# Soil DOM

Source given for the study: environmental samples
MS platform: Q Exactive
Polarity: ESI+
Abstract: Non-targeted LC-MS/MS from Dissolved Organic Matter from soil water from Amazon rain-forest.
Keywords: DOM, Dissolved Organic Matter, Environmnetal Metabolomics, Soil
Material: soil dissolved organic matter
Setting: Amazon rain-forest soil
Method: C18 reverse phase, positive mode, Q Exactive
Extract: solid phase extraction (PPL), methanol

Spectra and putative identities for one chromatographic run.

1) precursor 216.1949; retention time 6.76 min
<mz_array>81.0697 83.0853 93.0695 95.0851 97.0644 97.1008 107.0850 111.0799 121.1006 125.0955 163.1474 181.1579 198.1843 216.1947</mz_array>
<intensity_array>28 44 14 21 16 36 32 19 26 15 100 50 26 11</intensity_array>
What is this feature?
The ion is C12H26NO2+. (p = 1.00).
Annotated peaks: 216.1947: C12H26NO2+ precursor; 198.1843: C12H24NO+ (loss of H2O); 181.1579: C12H21O+ (loss of H2O + NH3); 163.1474: C12H19+ (loss of 2 H2O + NH3); 121.1006: C9H13+ (loss of C3H13NO2); 111.0799: C7H11O+ (loss of C5H15NO); 107.0850: C8H11+ (loss of C4H15NO2); 97.1008: C7H13+ (loss of C5H13NO2); 97.0644: C6H9O+ (loss of C6H17NO); 95.0851: C7H11+ (loss of C5H15NO2); 93.0695: C7H9+ (loss of C5H17NO2); 83.0853: C6H11+ (loss of C6H15NO2); 81.0697: C6H9+ (loss of C6H17NO2)

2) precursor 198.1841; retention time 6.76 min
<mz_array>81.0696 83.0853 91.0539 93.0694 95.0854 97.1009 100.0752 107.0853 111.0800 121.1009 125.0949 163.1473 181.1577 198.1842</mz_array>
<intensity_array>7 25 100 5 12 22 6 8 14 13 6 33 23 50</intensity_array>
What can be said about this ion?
The ion is C12H24NO+. (p = 0.99).
Annotated peaks: 198.1842: C12H24NO+ precursor; 181.1577: C12H21O+ (loss of NH3); 163.1473: C12H19+ (loss of H2O + NH3); 125.0949: C8H13O+ (loss of C4H11N); 121.1009: C9H13+ (loss of C3H11NO); 111.0800: C7H11O+ (loss of C5H13N); 107.0853: C8H11+ (loss of C4H13NO); 100.0752: C5H10NO+ (loss of C7H14); 97.1009: C7H13+ (loss of C5H11NO); 95.0854: C7H11+ (loss of C5H13NO); 93.0694: C7H9+ (loss of C5H15NO); 91.0539: C7H7+ (loss of C5H17NO); 83.0853: C6H11+ (loss of C6H13NO); 81.0696: C6H9+ (loss of C6H15NO)

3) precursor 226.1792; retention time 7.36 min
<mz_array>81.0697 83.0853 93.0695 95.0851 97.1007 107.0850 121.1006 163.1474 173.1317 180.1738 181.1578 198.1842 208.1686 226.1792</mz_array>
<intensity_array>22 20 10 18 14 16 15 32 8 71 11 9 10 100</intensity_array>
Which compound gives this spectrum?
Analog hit: Brassylic acid | O=C(O)CCCCCCCCCCCC(=O)O | [M+H-H2O]+ | delta -0.9840 | +HN -O. 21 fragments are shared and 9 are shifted. That gives C13H24NO2+. Treat the relationship as a lead only.
Annotated peaks: 226.1792: C13H24NO2+ precursor; 208.1686: C13H22NO+ (loss of H2O); 181.1578: C12H21O+ (loss of CH3NO); 180.1738: C12H22N+ (loss of CH2O2); 173.1317: C13H17+ (loss of 2 H2O + NH3); 163.1474: C12H19+ (loss of CH5NO2); 121.1006: C9H13+ (loss of C4H11NO2); 107.0850: C8H11+ (loss of C5H13NO2); 97.1007: C7H13+ (loss of C6H11NO2); 95.0851: C7H11+ (loss of C6H13NO2); 93.0695: C7H9+ (loss of C6H15NO2); 83.0853: C6H11+ (loss of C7H13NO2); 81.0697: C6H9+ (loss of C7H15NO2)

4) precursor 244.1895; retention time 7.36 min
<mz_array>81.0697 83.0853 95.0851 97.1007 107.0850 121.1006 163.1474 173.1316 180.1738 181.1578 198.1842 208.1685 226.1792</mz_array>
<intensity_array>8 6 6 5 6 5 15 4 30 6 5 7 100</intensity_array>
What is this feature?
Ion C13H26NO3+, likely [M+H]+ of C13H25NO3; structure open. Likely class: Fatty Acyls. (p = 0.99).
Candidates for C13H25NO3 [M+H]+, with the chance of each: 13-amino-13-oxotridecanoic acid, NC(=O)CCCCCCCCCCCC(=O)O (in silico) 0.21; other 0.79
Annotated peaks: 226.1792: C13H24NO2+ (loss of H2O); 208.1685: C13H22NO+ (loss of 2 H2O); 198.1842: C12H24NO+ (loss of CH2O2); 181.1578: C12H21O+ (loss of CH5NO2); 180.1738: C12H22N+ (loss of CH2O2 + H2O); 173.1316: C13H17+ (loss of H9NO3); 163.1474: C12H19+ (loss of CH7NO3); 121.1006: C9H13+ (loss of C4H13NO3); 107.0850: C8H11+ (loss of C5H15NO3); 97.1007: C7H13+ (loss of C6H13NO3); 95.0851: C7H11+ (loss of C6H15NO3); 83.0853: C6H11+ (loss of C7H15NO3); 81.0697: C6H9+ (loss of C7H17NO3)

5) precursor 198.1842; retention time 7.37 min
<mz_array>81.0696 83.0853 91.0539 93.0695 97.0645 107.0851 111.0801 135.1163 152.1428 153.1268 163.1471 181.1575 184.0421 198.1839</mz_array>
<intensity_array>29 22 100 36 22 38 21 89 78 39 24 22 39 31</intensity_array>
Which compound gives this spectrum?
The ion is C12H24NO+. (p = 0.99).
Annotated peaks: 198.1839: C12H24NO+ precursor; 181.1575: C12H21O+ (loss of NH3); 163.1471: C12H19+ (loss of H2O + NH3); 153.1268: C10H17O+ (loss of C2H7N); 152.1428: C10H18N+ (loss of C2H6O); 135.1163: C10H15+ (loss of C2H9NO); 111.0801: C7H11O+ (loss of C5H13N); 107.0851: C8H11+ (loss of C4H13NO); 97.0645: C6H9O+ (loss of C6H15N); 93.0695: C7H9+ (loss of C5H15NO); 91.0539: C7H7+ (loss of C5H17NO); 83.0853: C6H11+ (loss of C6H13NO); 81.0696: C6H9+ (loss of C6H15NO)

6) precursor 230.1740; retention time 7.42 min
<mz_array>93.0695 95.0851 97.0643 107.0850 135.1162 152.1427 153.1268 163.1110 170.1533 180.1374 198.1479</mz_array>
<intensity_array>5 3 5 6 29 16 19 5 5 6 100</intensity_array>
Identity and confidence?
Ion C12H24NO3+, likely [M+H]+ of C12H23NO3; structure open. Likely class: Fatty Acyls. (p = 1.00).
Annotated peaks: 198.1479: C11H20NO2+ (loss of CH4O); 180.1374: C11H18NO+ (loss of CH6O2); 170.1533: C10H20NO+ (loss of C2H4O2); 163.1110: C11H15O+ (loss of CH9NO2); 153.1268: C10H17O+ (loss of C2H7NO2); 152.1427: C10H18N+ (loss of C2H6O3); 135.1162: C10H15+ (loss of C2H9NO3); 107.0850: C8H11+ (loss of C4H13NO3); 97.0643: C6H9O+ (loss of C6H15NO2); 93.0695: C7H9+ (loss of C5H15NO3)

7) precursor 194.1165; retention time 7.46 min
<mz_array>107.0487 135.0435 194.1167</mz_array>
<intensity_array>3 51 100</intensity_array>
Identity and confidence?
The ion is C11H16NO2+. (p = 0.99).
Annotated peaks: 194.1167: C11H16NO2+ precursor; 135.0435: C8H7O2+ (loss of C3H9N); 107.0487: C7H7O+ (loss of C4H9NO)

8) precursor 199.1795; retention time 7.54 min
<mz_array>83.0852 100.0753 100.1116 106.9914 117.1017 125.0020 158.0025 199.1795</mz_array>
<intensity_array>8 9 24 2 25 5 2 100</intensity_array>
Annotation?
Ion C11H23N2O+, likely [M+H]+ of C11H22N2O; structure open. (p = 0.92).
Annotated peaks: 199.1795: C11H23N2O+ precursor; 117.1017: C5H13N2O+ (loss of C6H10); 100.1116: C6H14N+ (loss of C5H9NO); 100.0753: C5H10NO+ (loss of C6H13N); 83.0852: C6H11+ (loss of C5H12N2O)

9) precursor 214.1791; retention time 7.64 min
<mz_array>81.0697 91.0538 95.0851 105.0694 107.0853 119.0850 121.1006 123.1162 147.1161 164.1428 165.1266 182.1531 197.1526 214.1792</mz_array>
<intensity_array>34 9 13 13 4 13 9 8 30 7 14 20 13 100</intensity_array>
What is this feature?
The ion is C12H24NO2+. (p = 1.00).
Annotated peaks: 214.1792: C12H24NO2+ precursor; 197.1526: C12H21O2+ (loss of NH3); 182.1531: C11H20NO+ (loss of CH4O); 165.1266: C11H17O+ (loss of CH7NO); 164.1428: C11H18N+ (loss of CH6O2); 147.1161: C11H15+ (loss of CH9NO2); 123.1162: C9H15+ (loss of C3H9NO2); 121.1006: C9H13+ (loss of C3H11NO2); 119.0850: C9H11+ (loss of C3H13NO2); 107.0853: C8H11+ (loss of C4H13NO2); 105.0694: C8H9+ (loss of C4H15NO2); 95.0851: C7H11+ (loss of C5H13NO2); 91.0538: C7H7+ (loss of C5H17NO2); 81.0697: C6H9+ (loss of C6H15NO2)

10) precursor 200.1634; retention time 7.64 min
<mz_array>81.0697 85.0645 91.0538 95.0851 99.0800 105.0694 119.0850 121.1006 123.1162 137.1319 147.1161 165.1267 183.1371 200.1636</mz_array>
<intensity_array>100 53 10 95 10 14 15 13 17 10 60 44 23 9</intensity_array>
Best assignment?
The ion is C11H22NO2+. (p = 0.96).
Annotated peaks: 200.1636: C11H22NO2+ precursor; 183.1371: C11H19O2+ (loss of NH3); 165.1267: C11H17O+ (loss of H2O + NH3); 147.1161: C11H15+ (loss of 2 H2O + NH3); 137.1319: C10H17+ (loss of CH5NO2); 123.1162: C9H15+ (loss of C2H7NO2); 121.1006: C9H13+ (loss of C2H9NO2); 119.0850: C9H11+ (loss of C2H11NO2); 105.0694: C8H9+ (loss of C3H13NO2); 99.0800: C6H11O+ (loss of C5H11NO); 95.0851: C7H11+ (loss of C4H11NO2); 91.0538: C7H7+ (loss of C4H15NO2); 85.0645: C5H9O+ (loss of C6H13NO); 81.0697: C6H9+ (loss of C5H13NO2)

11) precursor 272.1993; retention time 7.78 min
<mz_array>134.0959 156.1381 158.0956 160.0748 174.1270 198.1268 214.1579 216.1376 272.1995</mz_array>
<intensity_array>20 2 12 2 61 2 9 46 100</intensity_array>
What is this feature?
Ion C18H26NO+, likely [M+H]+ of C18H25NO; structure open. (p = 0.92).
Annotated peaks: 272.1995: C18H26NO+ precursor; 216.1376: C14H18NO+ (loss of C4H8); 214.1579: C15H20N+ (loss of C3H6O); 174.1270: C12H16N+ (loss of C6H10O); 158.0956: C11H12N+ (loss of C7H14O); 134.0959: C9H12N+ (loss of C9H14O)

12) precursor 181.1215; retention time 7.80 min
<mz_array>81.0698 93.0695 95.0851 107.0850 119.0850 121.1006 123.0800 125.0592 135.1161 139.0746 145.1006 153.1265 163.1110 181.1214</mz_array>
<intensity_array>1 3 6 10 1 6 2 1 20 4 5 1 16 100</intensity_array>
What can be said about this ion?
[M+H]+, C11H16O2, CC1(C)CCCC2(C)OC(=O)C=C12, Dihydroactinidiolide [level 2]. Compound class: Benzofurans.
Annotated peaks: 181.1214: C11H17O2+ precursor; 163.1110: C11H15O+ (loss of H2O); 153.1265: C10H17O+ (loss of CO); 145.1006: C11H13+ (loss of 2 H2O); 139.0746: C8H11O2+ (loss of C3H6); 135.1161: C10H15+ (loss of CH2O2); 125.0592: C7H9O2+ (loss of C4H8); 123.0800: C8H11O+ (loss of C3H6O); 121.1006: C9H13+ (loss of C2H4O2); 119.0850: C9H11+ (loss of C2H6O2); 107.0850: C8H11+ (loss of C3H6O2); 95.0851: C7H11+ (loss of C4H6O2); 93.0695: C7H9+ (loss of C4H8O2); 81.0698: C6H9+ (loss of C5H8O2)

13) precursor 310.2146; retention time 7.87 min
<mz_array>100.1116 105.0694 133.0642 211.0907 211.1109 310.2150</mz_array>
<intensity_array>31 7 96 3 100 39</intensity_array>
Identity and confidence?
Ion C21H28NO+, likely [M+H]+ of C21H27NO; structure open. (p = 0.95).
Annotated peaks: 310.2150: C21H28NO+ precursor; 211.1109: C15H15O+ (loss of C6H13N); 133.0642: C9H9O+ (loss of C12H19N); 105.0694: C8H9+; 100.1116: C6H14N+

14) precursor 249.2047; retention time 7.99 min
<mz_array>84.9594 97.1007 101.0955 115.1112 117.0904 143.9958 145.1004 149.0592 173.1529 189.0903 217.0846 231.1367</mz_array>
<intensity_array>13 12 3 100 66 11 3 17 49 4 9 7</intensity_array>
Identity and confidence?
Ion C13H29O4+, likely [M+H]+ of C13H28O4; structure open. Likely class: Organooxygen compounds. (p = 0.98).
Candidates for C13H28O4 [M+H]+, with the chance of each: Tri(propylene glycol) butyl ether, CCCCOCC(C)OCC(C)OCC(C)O 0.30; 2-[2-(2-butoxypropoxy)propoxy]propan-1-ol, CCCCOC(C)COC(C)COC(C)CO 0.08; 1-[1-(2-butoxypropoxy)propan-2-yloxy]propan-2-ol, CCCCOC(C)COCC(C)OCC(C)O 0.04; other 0.58
Annotated peaks: 173.1529: C10H21O2+ (loss of C3H8O2); 117.0904: C6H13O2+ (loss of C7H16O2); 115.1112: C7H15O+ (loss of C6H14O3); 97.1007: C7H13+ (loss of C6H16O4)

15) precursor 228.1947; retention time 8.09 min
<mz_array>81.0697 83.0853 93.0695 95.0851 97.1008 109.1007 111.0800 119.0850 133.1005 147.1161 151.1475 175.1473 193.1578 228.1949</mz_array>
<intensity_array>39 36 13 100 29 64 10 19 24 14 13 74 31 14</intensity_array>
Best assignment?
The ion is C13H26NO2+. Likely class: Fatty Acyls. (p = 1.00).
Annotated peaks: 228.1949: C13H26NO2+ precursor; 193.1578: C13H21O+ (loss of H2O + NH3); 175.1473: C13H19+ (loss of 2 H2O + NH3); 151.1475: C11H19+ (loss of C2H7NO2); 147.1161: C11H15+ (loss of C2H11NO2); 133.1005: C10H13+ (loss of C3H13NO2); 119.0850: C9H11+ (loss of C4H15NO2); 111.0800: C7H11O+ (loss of C6H15NO); 109.1007: C8H13+ (loss of C5H13NO2); 97.1008: C7H13+ (loss of C6H13NO2); 95.0851: C7H11+ (loss of C6H15NO2); 93.0695: C7H9+ (loss of C6H17NO2); 83.0853: C6H11+ (loss of C7H15NO2); 81.0697: C6H9+ (loss of C7H17NO2)

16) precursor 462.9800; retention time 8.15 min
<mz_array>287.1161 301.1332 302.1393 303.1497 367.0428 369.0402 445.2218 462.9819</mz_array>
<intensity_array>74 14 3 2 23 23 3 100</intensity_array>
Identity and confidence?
No confident match or formula.

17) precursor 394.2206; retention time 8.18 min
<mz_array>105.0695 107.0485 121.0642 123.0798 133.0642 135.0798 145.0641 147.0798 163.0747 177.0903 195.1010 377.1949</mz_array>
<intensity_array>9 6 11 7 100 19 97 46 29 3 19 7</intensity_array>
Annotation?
Ion C21H32NO6+, likely [M+NH4]+ of C21H28O6; structure open. (p = 0.99).
Annotated peaks: 377.1949: C21H29O6+ (loss of NH3); 195.1010: C11H15O3+ (loss of C10H17NO3); 163.0747: C10H11O2+; 147.0798: C10H11O+; 145.0641: C10H9O+; 135.0798: C9H11O+; 133.0642: C9H9O+; 123.0798: C8H11O+; 121.0642: C8H9O+; 107.0485: C7H7O+; 105.0695: C8H9+

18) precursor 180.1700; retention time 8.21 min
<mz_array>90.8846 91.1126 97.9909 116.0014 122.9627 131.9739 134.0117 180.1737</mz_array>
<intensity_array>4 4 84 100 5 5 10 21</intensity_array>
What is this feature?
No annotation.

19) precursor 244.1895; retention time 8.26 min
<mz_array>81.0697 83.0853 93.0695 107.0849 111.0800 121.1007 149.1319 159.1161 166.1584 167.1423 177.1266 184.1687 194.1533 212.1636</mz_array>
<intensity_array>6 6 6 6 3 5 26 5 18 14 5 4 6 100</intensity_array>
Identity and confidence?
Ion C13H26NO3+, likely [M+H]+ of C13H25NO3; structure open. Likely class: Fatty Acyls. (p = 1.00).
Annotated peaks: 212.1636: C12H22NO2+ (loss of CH4O); 194.1533: C12H20NO+ (loss of CH6O2); 184.1687: C11H22NO+ (loss of C2H4O2); 177.1266: C12H17O+ (loss of CH9NO2); 167.1423: C11H19O+ (loss of C2H7NO2); 166.1584: C11H20N+ (loss of C2H6O3); 159.1161: C12H15+ (loss of CH11NO3); 149.1319: C11H17+ (loss of C2H9NO3); 121.1007: C9H13+ (loss of C4H13NO3); 107.0849: C8H11+ (loss of C5H15NO3); 93.0695: C7H9+ (loss of C6H17NO3); 83.0853: C6H11+ (loss of C7H15NO3); 81.0697: C6H9+ (loss of C7H17NO3)

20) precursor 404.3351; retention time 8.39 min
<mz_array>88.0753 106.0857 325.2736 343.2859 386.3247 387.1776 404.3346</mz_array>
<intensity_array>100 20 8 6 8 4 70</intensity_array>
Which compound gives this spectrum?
Ion C22H46NO5+, likely [M+H]+ of C22H45NO5; structure open. Likely class: Fatty Acyls. (p = 0.95).
Candidates for C22H45NO5 [M+H]+, with the chance of each: CCCCCCCCC(O)C(O)CCCCCCCC(=O)N(CCO)CCO (in silico) 0.15; other 0.85
Annotated peaks: 404.3346: C22H46NO5+ precursor; 386.3247: C22H44NO4+ (loss of H2O); 106.0857: C4H12NO2+; 88.0753: C4H10NO+

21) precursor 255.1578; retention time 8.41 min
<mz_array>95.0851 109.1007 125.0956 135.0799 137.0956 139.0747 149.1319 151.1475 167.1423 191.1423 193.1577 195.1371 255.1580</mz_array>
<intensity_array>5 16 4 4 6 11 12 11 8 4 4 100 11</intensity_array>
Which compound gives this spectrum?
The ion is C14H23O4+. (p = 0.99).
Annotated peaks: 255.1580: C14H23O4+ precursor; 195.1371: C12H19O2+ (loss of C2H4O2); 167.1423: C11H19O+ (loss of C3H4O3); 151.1475: C11H19+ (loss of C3H4O4); 149.1319: C11H17+ (loss of C3H6O4); 139.0747: C8H11O2+ (loss of C6H12O2); 137.0956: C9H13O+ (loss of C5H10O3); 135.0799: C9H11O+ (loss of C5H12O3); 125.0956: C8H13O+ (loss of C6H10O3); 109.1007: C8H13+ (loss of C6H10O4); 95.0851: C7H11+ (loss of C7H12O4)

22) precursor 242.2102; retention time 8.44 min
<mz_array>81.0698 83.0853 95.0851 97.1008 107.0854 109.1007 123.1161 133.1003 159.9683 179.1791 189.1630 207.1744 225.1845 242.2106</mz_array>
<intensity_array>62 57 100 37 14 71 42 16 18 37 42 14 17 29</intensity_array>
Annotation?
The ion is C14H28NO2+. (p = 1.00).
Annotated peaks: 242.2106: C14H28NO2+ precursor; 225.1845: C14H25O2+ (loss of NH3); 207.1744: C14H23O+ (loss of H2O + NH3); 189.1630: C14H21+ (loss of 2 H2O + NH3); 179.1791: C13H23+ (loss of CH5NO2); 133.1003: C10H13+ (loss of C4H15NO2); 123.1161: C9H15+ (loss of C5H13NO2); 109.1007: C8H13+ (loss of C6H15NO2); 107.0854: C8H11+ (loss of C6H17NO2); 97.1008: C7H13+ (loss of C7H15NO2); 95.0851: C7H11+ (loss of C7H17NO2); 83.0853: C6H11+ (loss of C8H17NO2); 81.0698: C6H9+ (loss of C8H19NO2)

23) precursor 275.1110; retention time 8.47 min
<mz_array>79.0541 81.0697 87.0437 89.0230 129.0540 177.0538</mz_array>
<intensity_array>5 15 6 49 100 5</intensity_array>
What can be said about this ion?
Best ion formula, uncertain: C12H19O7+. Another ion of the same compound would help confirm this. (p = 0.78).
Annotated peaks: 177.0538: C10H9O3+ (loss of C2H10O4); 129.0540: C6H9O3+ (loss of C6H10O4); 89.0230: C3H5O3+ (loss of C9H14O4); 87.0437: C4H7O2+ (loss of C8H12O5); 81.0697: C6H9+ (loss of C6H10O7); 79.0541: C6H7+ (loss of C6H12O7)

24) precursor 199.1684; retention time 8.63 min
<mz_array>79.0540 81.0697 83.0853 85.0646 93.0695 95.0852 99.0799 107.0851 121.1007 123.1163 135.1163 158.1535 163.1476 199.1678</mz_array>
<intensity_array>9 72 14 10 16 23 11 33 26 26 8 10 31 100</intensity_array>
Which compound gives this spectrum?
The ion is C12H23O2+. (p = 1.00).
Annotated peaks: 199.1678: C12H23O2+ precursor; 163.1476: C12H19+ (loss of 2 H2O); 135.1163: C10H15+ (loss of C2H8O2); 123.1163: C9H15+ (loss of C3H8O2); 121.1007: C9H13+ (loss of C3H10O2); 107.0851: C8H11+ (loss of C4H12O2); 99.0799: C6H11O+ (loss of C6H12O); 95.0852: C7H11+ (loss of C5H12O2); 93.0695: C7H9+ (loss of C5H14O2); 85.0646: C5H9O+ (loss of C7H14O); 83.0853: C6H11+ (loss of C6H12O2); 81.0697: C6H9+ (loss of C6H14O2); 79.0540: C6H7+ (loss of C6H16O2)

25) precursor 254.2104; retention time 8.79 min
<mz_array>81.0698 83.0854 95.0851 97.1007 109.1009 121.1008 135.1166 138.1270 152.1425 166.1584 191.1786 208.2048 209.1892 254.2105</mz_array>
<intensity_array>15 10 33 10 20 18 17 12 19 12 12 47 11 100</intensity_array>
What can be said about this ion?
The ion is C15H28NO2+. (p = 0.99).
Annotated peaks: 254.2105: C15H28NO2+ precursor; 209.1892: C14H25O+ (loss of CH3NO); 208.2048: C14H26N+ (loss of CH2O2); 191.1786: C14H23+ (loss of CH5NO2); 166.1584: C11H20N+ (loss of C4H8O2); 152.1425: C10H18N+ (loss of C5H10O2); 138.1270: C9H16N+ (loss of C6H12O2); 135.1166: C10H15+ (loss of C5H13NO2); 121.1008: C9H13+ (loss of C6H15NO2); 109.1009: C8H13+ (loss of C7H15NO2); 97.1007: C7H13+ (loss of C8H15NO2); 95.0851: C7H11+ (loss of C8H17NO2); 83.0854: C6H11+ (loss of C9H17NO2); 81.0698: C6H9+ (loss of C9H19NO2)

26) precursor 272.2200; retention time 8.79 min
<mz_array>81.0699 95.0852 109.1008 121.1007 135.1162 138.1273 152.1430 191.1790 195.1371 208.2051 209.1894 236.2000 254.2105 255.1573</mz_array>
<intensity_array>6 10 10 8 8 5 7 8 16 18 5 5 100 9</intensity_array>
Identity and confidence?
Ion C15H30NO3+, likely [M+H]+ of C15H29NO3; structure open. (p = 0.96).
Annotated peaks: 254.2105: C15H28NO2+ (loss of H2O); 236.2000: C15H26NO+ (loss of 2 H2O); 209.1894: C14H25O+ (loss of CH5NO2); 208.2051: C14H26N+ (loss of CH2O2 + H2O); 195.1371: C12H19O2+ (loss of C3H11NO); 191.1790: C14H23+ (loss of CH7NO3); 152.1430: C10H18N+ (loss of C5H12O3); 138.1273: C9H16N+ (loss of C6H14O3); 135.1162: C10H15+ (loss of C5H15NO3); 121.1007: C9H13+ (loss of C6H17NO3); 109.1008: C8H13+ (loss of C7H17NO3); 95.0852: C7H11+ (loss of C8H19NO3); 81.0699: C6H9+ (loss of C9H21NO3)

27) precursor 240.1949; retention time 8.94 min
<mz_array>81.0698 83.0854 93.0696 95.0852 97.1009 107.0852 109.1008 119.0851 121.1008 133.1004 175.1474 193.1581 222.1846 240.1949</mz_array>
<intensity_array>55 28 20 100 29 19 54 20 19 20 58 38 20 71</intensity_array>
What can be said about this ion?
The ion is C14H26NO2+. (p = 1.00).
Annotated peaks: 240.1949: C14H26NO2+ precursor; 222.1846: C14H24NO+ (loss of H2O); 193.1581: C13H21O+ (loss of CH5NO); 175.1474: C13H19+ (loss of CH7NO2); 121.1008: C9H13+ (loss of C5H13NO2); 119.0851: C9H11+ (loss of C5H15NO2); 109.1008: C8H13+ (loss of C6H13NO2); 107.0852: C8H11+ (loss of C6H15NO2); 97.1009: C7H13+ (loss of C7H13NO2); 95.0852: C7H11+ (loss of C7H15NO2); 93.0696: C7H9+ (loss of C7H17NO2); 83.0854: C6H11+ (loss of C8H15NO2); 81.0698: C6H9+ (loss of C8H17NO2)

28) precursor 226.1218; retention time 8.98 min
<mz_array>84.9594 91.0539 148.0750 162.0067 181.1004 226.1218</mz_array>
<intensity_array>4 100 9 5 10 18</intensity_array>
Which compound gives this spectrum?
The ion is C15H16NO+. (p = 1.00).
Annotated peaks: 226.1218: C15H16NO+ precursor; 181.1004: C14H13+ (loss of CH3NO); 148.0750: C9H10NO+ (loss of C6H6); 91.0539: C7H7+ (loss of C8H9NO)

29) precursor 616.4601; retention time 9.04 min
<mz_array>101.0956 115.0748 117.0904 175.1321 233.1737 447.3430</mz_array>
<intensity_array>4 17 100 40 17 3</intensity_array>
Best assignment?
PPG (10), CC(O)COC(C)COC(C)COC(C)COC(C)COC(C)COC(C)COC(C)COC(C)COC(C)CO or a close isomer (C30H62O11, [M+NH4]+). Likely class: Organooxygen compounds. (p = 0.94).
Candidates for C30H62O11 [M+NH4]+, with the chance of each: PPG (10), CC(O)COC(C)COC(C)COC(C)COC(C)COC(C)COC(C)COC(C)COC(C)COC(C)CO 0.48; CC(O)COC(C)COC(C)COC(C)COC(C)COCC(C)OCC(C)OCC(C)OCC(C)OCC(C)O 0.10; other 0.42
Annotated peaks: 233.1737: C12H25O4+; 175.1321: C9H19O3+; 117.0904: C6H13O2+; 115.0748: C6H11O2+

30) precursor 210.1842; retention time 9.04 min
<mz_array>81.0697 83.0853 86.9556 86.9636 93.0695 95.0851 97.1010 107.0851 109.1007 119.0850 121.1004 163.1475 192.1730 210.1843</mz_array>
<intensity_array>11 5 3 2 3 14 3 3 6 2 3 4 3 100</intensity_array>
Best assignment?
The ion is C13H24NO+. (p = 1.00).
Annotated peaks: 210.1843: C13H24NO+ precursor; 192.1730: C13H22N+ (loss of H2O); 163.1475: C12H19+ (loss of CH5NO); 121.1004: C9H13+ (loss of C4H11NO); 109.1007: C8H13+ (loss of C5H11NO); 107.0851: C8H11+ (loss of C5H13NO); 97.1010: C7H13+ (loss of C6H11NO); 95.0851: C7H11+ (loss of C6H13NO); 93.0695: C7H9+ (loss of C6H15NO); 83.0853: C6H11+ (loss of C7H13NO); 81.0697: C6H9+ (loss of C7H15NO)

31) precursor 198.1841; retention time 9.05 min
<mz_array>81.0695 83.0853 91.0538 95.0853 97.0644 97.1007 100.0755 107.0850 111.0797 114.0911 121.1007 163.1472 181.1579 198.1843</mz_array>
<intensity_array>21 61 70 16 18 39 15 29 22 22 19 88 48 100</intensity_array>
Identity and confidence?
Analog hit: 3-hydroxylauric acid | CCCCCCCCCC(O)CC(=O)O | [M+H-H2O]+ | delta -0.9840 | +HN -O. (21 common, 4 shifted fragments) That gives C12H24NO+. Reads as O replaced by NH (such as acid to amide). The link is tentative.
Annotated peaks: 198.1843: C12H24NO+ precursor; 181.1579: C12H21O+ (loss of NH3); 163.1472: C12H19+ (loss of H2O + NH3); 121.1007: C9H13+ (loss of C3H11NO); 114.0911: C6H12NO+ (loss of C6H12); 111.0797: C7H11O+ (loss of C5H13N); 107.0850: C8H11+ (loss of C4H13NO); 100.0755: C5H10NO+ (loss of C7H14); 97.1007: C7H13+ (loss of C5H11NO); 97.0644: C6H9O+ (loss of C6H15N); 95.0853: C7H11+ (loss of C5H13NO); 83.0853: C6H11+ (loss of C6H13NO); 81.0695: C6H9+ (loss of C6H15NO)

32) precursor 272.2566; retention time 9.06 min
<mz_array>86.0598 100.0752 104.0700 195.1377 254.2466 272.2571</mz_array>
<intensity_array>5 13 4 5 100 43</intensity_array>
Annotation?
Ion C16H34NO2+, likely [M+H]+ of C16H33NO2; structure open. (p = 0.80).
Candidates for C16H33NO2 [M+H]+, with the chance of each: CCCCCCCCCCCCN1CCOC(O)C1 (in silico) 0.11; other 0.89
Annotated peaks: 272.2571: C16H34NO2+ precursor; 254.2466: C16H32NO+ (loss of H2O); 104.0700: C4H10NO2+ (loss of C12H24); 100.0752: C5H10NO+ (loss of C11H24O); 86.0598: C4H8NO+ (loss of C12H26O)

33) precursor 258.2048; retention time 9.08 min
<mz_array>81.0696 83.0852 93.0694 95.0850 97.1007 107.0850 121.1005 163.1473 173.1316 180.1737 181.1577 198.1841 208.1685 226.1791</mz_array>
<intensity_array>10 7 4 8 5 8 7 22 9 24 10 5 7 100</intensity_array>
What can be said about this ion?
The ion is C14H28NO3+. Likely class: Fatty Acyls. (p = 1.00).
Annotated peaks: 226.1791: C13H24NO2+ (loss of CH4O); 208.1685: C13H22NO+ (loss of CH6O2); 198.1841: C12H24NO+ (loss of C2H4O2); 181.1577: C12H21O+ (loss of C2H7NO2); 180.1737: C12H22N+ (loss of C2H6O3); 173.1316: C13H17+ (loss of CH11NO3); 163.1473: C12H19+ (loss of C2H9NO3); 121.1005: C9H13+ (loss of C5H15NO3); 107.0850: C8H11+ (loss of C6H17NO3); 97.1007: C7H13+ (loss of C7H15NO3); 95.0850: C7H11+ (loss of C7H17NO3); 83.0852: C6H11+ (loss of C8H17NO3); 81.0696: C6H9+ (loss of C8H19NO3)
